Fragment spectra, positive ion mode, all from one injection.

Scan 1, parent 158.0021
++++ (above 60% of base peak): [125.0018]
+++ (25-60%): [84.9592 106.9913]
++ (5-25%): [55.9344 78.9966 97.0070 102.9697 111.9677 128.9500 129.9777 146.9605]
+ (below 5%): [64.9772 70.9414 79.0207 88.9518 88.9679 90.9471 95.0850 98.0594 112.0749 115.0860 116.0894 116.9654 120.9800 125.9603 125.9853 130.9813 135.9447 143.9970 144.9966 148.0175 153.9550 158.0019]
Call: Not annotated. It comes off at 49 s.

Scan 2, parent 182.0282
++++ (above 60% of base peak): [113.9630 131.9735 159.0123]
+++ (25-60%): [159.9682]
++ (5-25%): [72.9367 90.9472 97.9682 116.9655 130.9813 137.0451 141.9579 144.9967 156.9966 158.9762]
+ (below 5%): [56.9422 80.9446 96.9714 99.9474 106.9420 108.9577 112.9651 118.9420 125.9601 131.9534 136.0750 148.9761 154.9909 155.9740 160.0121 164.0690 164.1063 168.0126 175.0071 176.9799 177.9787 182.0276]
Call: Unassigned. It comes off at 51 s.

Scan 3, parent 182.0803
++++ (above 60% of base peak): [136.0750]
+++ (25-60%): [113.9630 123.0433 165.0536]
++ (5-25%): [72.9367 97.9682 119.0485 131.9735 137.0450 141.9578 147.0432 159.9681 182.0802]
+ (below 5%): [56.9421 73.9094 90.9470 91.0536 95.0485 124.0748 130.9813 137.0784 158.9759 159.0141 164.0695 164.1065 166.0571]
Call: [M+H]+ of C9H11NO3: Tyrosine, NC(Cc1ccc(O)cc1)C(=O)O. Likely class: Carboxylic acids and derivatives. Estimated probability 0.94. It comes off at 55 s.
Peak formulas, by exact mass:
- 119.0485: C8H7O+
- 123.0433: C7H7O2+
- 136.0750: C8H10NO+ tyrosine immonium
- 147.0432: C9H7O2+
- 165.0536: C9H9O3+
- 182.0802: C9H12NO3+ (precursor)
Possible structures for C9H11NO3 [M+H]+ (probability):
- Tyrosine, NC(Cc1ccc(O)cc1)C(=O)O 94%
- none of these 6%

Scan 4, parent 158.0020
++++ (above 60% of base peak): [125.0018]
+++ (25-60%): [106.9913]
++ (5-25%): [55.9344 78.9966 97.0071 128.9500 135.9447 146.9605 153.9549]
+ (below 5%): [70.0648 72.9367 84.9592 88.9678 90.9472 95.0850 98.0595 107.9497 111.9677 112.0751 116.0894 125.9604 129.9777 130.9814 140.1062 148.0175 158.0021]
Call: Unknown. It comes off at 56 s.

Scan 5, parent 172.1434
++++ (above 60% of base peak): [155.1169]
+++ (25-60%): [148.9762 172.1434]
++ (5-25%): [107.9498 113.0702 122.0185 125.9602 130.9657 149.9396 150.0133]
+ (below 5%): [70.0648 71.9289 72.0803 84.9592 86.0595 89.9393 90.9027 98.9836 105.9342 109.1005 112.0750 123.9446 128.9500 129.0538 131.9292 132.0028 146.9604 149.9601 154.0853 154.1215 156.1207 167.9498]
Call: Composition C8H18N3O+; not identified further. Estimated probability 0.96. It comes off at 61 s.
Peak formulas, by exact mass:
- 86.0595: C4H8NO+
- 113.0702: C5H9N2O+
- 155.1169: C8H15N2O+
- 172.1434: C8H18N3O+ (precursor)

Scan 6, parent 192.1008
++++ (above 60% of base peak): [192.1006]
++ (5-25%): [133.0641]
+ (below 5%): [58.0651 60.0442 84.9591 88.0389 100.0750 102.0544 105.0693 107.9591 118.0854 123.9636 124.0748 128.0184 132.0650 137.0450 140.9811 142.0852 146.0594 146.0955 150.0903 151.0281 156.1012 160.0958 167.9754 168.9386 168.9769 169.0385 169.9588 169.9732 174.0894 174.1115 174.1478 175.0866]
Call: Composition C11H14NO2+; not identified further. Estimated probability 0.98. It comes off at 61 s.
Peak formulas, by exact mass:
- 58.0651: C3H8N+
- 60.0442: C2H6NO+
- 88.0389: C3H6NO2+
- 100.0750: C5H10NO+
- 102.0544: C4H8NO2+
- 105.0693: C8H9+
- 124.0748: C7H10NO+
- 133.0641: C9H9O+
- 142.0852: C7H12NO2+
- 146.0594: C9H8NO+
- 146.0955: C10H12N+
- 150.0903: C9H12NO+
- 174.0894: C11H12NO+
- 192.1006: C11H14NO2+ (precursor)

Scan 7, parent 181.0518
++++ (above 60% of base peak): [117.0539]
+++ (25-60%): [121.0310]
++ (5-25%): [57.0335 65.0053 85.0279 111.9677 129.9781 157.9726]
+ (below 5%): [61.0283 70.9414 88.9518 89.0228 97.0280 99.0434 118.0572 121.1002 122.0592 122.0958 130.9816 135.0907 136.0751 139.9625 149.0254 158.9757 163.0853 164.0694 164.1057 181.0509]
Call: C6H13O4S+; most likely C6H12O4S as [M+H]+. No structure assigned. Estimated probability 0.91. It comes off at 62 s.
Peak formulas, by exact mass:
- 57.0335: C3H5O+
- 65.0053: CH5OS+
- 85.0279: C4H5O2+
- 89.0228: C3H5O3+
- 117.0539: C5H9O3+
- 121.0310: C4H9O2S+
- 181.0509: C6H13O4S+ (precursor)

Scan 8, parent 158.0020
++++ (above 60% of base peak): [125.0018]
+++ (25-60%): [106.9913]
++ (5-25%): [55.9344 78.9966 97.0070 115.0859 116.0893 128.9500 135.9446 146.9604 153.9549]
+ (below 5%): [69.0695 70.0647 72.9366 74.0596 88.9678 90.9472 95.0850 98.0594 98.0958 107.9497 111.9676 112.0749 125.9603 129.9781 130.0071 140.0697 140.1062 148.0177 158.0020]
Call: Unknown. It comes off at 63 s.

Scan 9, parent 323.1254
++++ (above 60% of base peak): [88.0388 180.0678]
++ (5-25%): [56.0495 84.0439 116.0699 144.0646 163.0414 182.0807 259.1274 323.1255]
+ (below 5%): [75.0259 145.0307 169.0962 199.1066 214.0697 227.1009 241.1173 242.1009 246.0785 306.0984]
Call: C12H23N2O6S+; most likely C12H22N2O6S as [M+H]+. No structure assigned. Estimated probability 0.98. It comes off at 64 s.
Peak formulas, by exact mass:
- 56.0495: C3H6N+
- 84.0439: C4H6NO+
- 88.0388: C3H6NO2+
- 116.0699: C5H10NO2+
- 144.0646: C6H10NO3+
- 163.0414: C6H11O3S+
- 180.0678: C6H14NO3S+
- 182.0807: C9H12NO3+
- 242.1009: C11H16NO5+
- 259.1274: C11H19N2O5+
- 323.1255: C12H23N2O6S+ (precursor)
Possible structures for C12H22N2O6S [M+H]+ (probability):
- COC(=O)C(N)CCC(=O)NC(CC[S+](C)[O-])C(=O)OC (in silico) 12%
- none of these 88%

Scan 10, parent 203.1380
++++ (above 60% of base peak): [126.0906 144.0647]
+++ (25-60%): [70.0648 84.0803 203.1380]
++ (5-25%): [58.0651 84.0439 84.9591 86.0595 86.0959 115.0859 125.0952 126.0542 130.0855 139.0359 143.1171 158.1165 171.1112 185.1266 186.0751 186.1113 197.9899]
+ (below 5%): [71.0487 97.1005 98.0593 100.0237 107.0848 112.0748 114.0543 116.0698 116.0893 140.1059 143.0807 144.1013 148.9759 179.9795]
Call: Composition C9H19N2O3+; not identified further. Estimated probability 1.00. It comes off at 64 s.
Peak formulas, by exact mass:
- 58.0651: C3H8N+
- 70.0648: C4H8N+
- 84.0439: C4H6NO+
- 84.0803: C5H10N+
- 86.0595: C4H8NO+
- 86.0959: C5H12N+
- 115.0859: C5H11N2O+
- 125.0952: C8H13O+
- 126.0542: C6H8NO2+
- 126.0906: C7H12NO+
- 130.0855: C6H12NO2+
- 143.0807: C6H11N2O2+
- 143.1171: C7H15N2O+
- 144.0647: C6H10NO3+
- 158.1165: C8H16NO2+
- 171.1112: C8H15N2O2+
- 185.1266: C9H17N2O2+
- 186.1113: C9H16NO3+
- 203.1380: C9H19N2O3+ (precursor)

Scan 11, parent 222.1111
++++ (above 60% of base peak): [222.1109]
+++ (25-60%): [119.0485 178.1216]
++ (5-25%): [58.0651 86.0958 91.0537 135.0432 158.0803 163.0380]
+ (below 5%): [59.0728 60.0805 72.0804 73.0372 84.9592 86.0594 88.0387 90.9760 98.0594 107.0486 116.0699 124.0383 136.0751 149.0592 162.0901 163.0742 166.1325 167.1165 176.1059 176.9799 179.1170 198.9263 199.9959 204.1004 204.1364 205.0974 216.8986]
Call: Composition C12H16NO3+; not identified further. Estimated probability 1.00. It comes off at 66 s.
Peak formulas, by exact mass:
- 58.0651: C3H8N+
- 86.0958: C5H12N+
- 88.0387: C3H6NO2+
- 91.0537: C7H7+
- 98.0594: C5H8NO+
- 119.0485: C8H7O+
- 135.0432: C8H7O2+
- 158.0803: C7H12NO3+
- 163.0380: C9H7O3+
- 163.0742: C10H11O2+
- 176.1059: C11H14NO+
- 178.1216: C11H16NO+
- 204.1004: C12H14NO2+
- 222.1109: C12H16NO3+ (precursor)

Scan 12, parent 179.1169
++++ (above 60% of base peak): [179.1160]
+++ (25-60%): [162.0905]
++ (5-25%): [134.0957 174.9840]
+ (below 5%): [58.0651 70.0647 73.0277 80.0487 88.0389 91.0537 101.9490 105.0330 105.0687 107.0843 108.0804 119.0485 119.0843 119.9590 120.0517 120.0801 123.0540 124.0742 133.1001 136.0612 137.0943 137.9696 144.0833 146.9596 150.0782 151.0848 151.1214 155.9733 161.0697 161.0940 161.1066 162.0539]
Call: Composition C10H15N2O+; not identified further. Estimated probability 0.97. It comes off at 73 s.
Peak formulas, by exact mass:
- 58.0651: C3H8N+
- 70.0647: C4H8N+
- 91.0537: C7H7+
- 105.0330: C7H5O+
- 108.0804: C7H10N+
- 119.0485: C8H7O+
- 120.0801: C8H10N+
- 123.0540: C6H7N2O+
- 134.0957: C9H12N+
- 150.0782: C8H10N2O+•
- 151.0848: C8H11N2O+
- 151.1214: C9H15N2+
- 162.0905: C10H12NO+
- 179.1160: C10H15N2O+ (precursor)

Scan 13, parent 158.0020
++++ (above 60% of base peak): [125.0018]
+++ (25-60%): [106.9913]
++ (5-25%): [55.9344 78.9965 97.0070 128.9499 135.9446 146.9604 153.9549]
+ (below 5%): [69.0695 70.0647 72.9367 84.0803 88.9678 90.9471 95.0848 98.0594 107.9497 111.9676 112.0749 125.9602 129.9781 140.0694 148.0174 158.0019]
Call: No confident match or formula. It comes off at 74 s.

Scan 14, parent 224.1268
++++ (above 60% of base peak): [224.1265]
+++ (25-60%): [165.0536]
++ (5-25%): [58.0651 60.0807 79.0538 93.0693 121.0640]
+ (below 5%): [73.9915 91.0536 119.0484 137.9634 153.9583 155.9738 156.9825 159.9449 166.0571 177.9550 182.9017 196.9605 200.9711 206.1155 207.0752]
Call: Composition C12H18NO3+; not identified further. Estimated probability 1.00. It comes off at 76 s.
Peak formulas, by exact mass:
- 58.0651: C3H8N+
- 60.0807: C3H10N+
- 79.0538: C6H7+
- 91.0536: C7H7+
- 93.0693: C7H9+
- 119.0484: C8H7O+
- 121.0640: C8H9O+
- 165.0536: C9H9O3+
- 206.1155: C12H16NO2+
- 224.1265: C12H18NO3+ (precursor)

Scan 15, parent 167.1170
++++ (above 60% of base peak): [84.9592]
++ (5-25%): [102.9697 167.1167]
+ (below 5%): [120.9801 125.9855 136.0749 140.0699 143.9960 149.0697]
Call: Unknown. It comes off at 78 s.

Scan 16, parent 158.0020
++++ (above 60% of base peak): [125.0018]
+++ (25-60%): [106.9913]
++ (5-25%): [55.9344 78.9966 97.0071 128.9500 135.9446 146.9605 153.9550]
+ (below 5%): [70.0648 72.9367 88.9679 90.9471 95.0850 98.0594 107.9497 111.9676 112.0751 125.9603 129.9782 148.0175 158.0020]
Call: No annotation. It comes off at 81 s.

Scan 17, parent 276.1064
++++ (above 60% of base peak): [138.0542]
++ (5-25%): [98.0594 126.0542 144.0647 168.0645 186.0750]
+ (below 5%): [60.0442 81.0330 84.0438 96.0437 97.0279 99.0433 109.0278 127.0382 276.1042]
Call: Composition C11H18NO7+; not identified further. Likely class: Organooxygen compounds. Estimated probability 1.00. It comes off at 84 s.
Peak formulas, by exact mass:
- 96.0437: C5H6NO+
- 98.0594: C5H8NO+
- 126.0542: C6H8NO2+
- 138.0542: C7H8NO2+
- 144.0647: C6H10NO3+
- 168.0645: C8H10NO3+
- 186.0750: C8H12NO4+
- 276.1042: C11H18NO7+ (precursor)

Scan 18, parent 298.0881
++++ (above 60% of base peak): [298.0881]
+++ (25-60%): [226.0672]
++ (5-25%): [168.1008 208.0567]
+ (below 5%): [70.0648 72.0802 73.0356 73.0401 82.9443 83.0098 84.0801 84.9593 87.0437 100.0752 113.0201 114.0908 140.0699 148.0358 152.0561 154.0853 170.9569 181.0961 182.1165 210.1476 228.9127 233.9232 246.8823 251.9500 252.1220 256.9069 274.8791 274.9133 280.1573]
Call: C11H17NNaO7+; most likely C11H17NO7 as [M+Na]+. No structure assigned. Estimated probability 0.93. It comes off at 85 s.
Peak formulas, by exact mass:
- 70.0648: C4H8N+
- 83.0098: C2H4NaO2+
- 100.0752: C5H10NO+
- 113.0201: C3H6NaO3+
- 168.1008: C9H14NO2+
- 208.0567: C8H11NNaO4+
- 226.0672: C8H13NNaO5+
- 298.0881: C11H17NNaO7+ (precursor)

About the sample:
Listed for the study as a whole: environmental samples, Synechococcus
MS platform: Q Exactive Plus
Preparation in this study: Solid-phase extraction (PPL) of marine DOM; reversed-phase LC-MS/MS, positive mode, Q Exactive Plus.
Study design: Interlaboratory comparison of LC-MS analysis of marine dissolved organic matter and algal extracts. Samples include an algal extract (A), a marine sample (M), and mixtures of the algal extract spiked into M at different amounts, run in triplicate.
Run details: material: algal extract; method: positive mode MS2, Q Exactive Plus
Project: DOM Inter-Laboratory-LCMS-2021-Lab030
